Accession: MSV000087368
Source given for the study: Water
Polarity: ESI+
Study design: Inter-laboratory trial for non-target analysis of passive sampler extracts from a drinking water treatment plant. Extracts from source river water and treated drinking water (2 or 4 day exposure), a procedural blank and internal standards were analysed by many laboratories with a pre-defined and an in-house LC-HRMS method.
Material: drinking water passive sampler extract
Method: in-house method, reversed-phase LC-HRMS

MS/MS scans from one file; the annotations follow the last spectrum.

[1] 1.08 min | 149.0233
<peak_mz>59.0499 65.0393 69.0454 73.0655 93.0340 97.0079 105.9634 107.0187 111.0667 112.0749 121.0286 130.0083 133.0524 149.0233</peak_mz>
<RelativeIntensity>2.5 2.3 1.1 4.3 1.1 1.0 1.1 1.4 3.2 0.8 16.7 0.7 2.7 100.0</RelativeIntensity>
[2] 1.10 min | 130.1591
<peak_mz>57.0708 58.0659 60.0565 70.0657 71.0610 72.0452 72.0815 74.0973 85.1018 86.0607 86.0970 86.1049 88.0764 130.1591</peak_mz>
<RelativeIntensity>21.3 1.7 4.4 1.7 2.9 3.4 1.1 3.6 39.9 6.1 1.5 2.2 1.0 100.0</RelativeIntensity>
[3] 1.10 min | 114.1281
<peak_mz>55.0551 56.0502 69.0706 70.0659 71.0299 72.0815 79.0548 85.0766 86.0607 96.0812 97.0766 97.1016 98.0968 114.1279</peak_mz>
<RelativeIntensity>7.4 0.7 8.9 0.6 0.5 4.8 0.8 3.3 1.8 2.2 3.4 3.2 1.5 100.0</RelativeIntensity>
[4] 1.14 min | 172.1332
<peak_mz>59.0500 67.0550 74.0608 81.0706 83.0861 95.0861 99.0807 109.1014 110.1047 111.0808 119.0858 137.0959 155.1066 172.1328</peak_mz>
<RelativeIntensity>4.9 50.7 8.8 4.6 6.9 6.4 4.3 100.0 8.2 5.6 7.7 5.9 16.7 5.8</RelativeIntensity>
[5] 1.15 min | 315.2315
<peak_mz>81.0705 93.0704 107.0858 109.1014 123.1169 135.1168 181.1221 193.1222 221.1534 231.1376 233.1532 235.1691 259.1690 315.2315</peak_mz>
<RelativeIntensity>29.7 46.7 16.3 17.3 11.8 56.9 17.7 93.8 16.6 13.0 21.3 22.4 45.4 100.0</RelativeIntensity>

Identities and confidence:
1 (149.0233): Composition C8H5O3+; not identified further.
Fragment ions: 149.0233: C8H5O3+ precursor | 121.0286: C7H5O2+ loss of CO | 93.0340: C6H5O+ loss of C2O2 | 65.0393: C5H5+ loss of C3O3
2 (130.1591): Composition C8H20N+; not identified further. Class: Organonitrogen compounds.
Fragment ions: 130.1591: C8H20N+ precursor | 85.1018: C6H13+ loss of C2H7N | 74.0973: C4H12N+ loss of C4H8 | 58.0659: C3H8N+ loss of C5H12 | 57.0708: C4H9+ loss of C4H11N
3 (114.1281): Likely formula C7H15N ([M+H]+, ion C7H16N+).
Structure candidates for C7H15N [M+H]+, most likely first: Azocane, C1CCCNCCC1: 18% | hept-6-en-1-amine, C=CCCCCCN: 6% | none of these: 76%
Fragment ions: 114.1279: C7H16N+ precursor | 98.0968: C6H12N+ loss of CH4 | 97.1016: C7H13+ loss of NH3 | 72.0815: C4H10N+ loss of C3H6 | 70.0659: C4H8N+ loss of C3H8 | 69.0706: C5H9+ loss of C2H7N | 56.0502: C3H6N+ loss of C4H10 | 55.0551: C4H7+ loss of C3H9N
4 (172.1332): Composition C9H18NO2+; not identified further.
Fragment ions: 172.1328: C9H18NO2+ precursor | 155.1066: C9H15O2+ loss of NH3 | 137.0959: C9H13O+ loss of H2O + NH3 | 119.0858: C9H11+ loss of 2 H2O + NH3 | 111.0808: C7H11O+ loss of C2H7NO | 109.1014: C8H13+ loss of CH5NO2 | 99.0807: C6H11O+ loss of C3H7NO | 95.0861: C7H11+ loss of C2H7NO2 | 83.0861: C6H11+ loss of C3H7NO2 | 81.0706: C6H9+ loss of C3H9NO2 | 67.0550: C5H7+ | 59.0500: C3H7O+
5 (315.2315): Likely formula C21H30O2 ([M+H]+, ion C21H31O2+).
Structure candidates for C21H30O2 [M+H]+, most likely first: delta9-Tetrahydrocannabinol, CCCCCc1cc(O)c2c(c1)OC(C)(C)C1CCC(C)=CC21: 21% | Cannabidiol, C=C(C)C1CCC(C)=CC1c1c(O)cc(CCCCC)cc1O: 19% | Isotetrahydrocannabinol, C=C(C)C1CCC2(C)CC1c1c(O)cc(CCCCC)cc1O2: 4% | C=C(C)C1CCC=C(C)C1c1c(O)cc(CCCCC)cc1O: 4% | CC=CC1CCC(C)=CC1c1c(O)cc(CCCCC)cc1O: 4% | none of these: 48%
Fragment ions: 315.2315: C21H31O2+ precursor | 259.1690: C17H23O2+ loss of C4H8 | 235.1691: C15H23O2+ loss of C6H8 | 233.1532: C15H21O2+ loss of C6H10 | 231.1376: C15H19O2+ loss of C6H12 | 221.1534: C14H21O2+ loss of C7H10 | 193.1222: C12H17O2+ | 181.1221: C11H17O2+ | 135.1168: C10H15+ | 123.1169: C9H15+ | 109.1014: C8H13+ | 107.0858: C8H11+ | 93.0704: C7H9+ | 81.0705: C6H9+
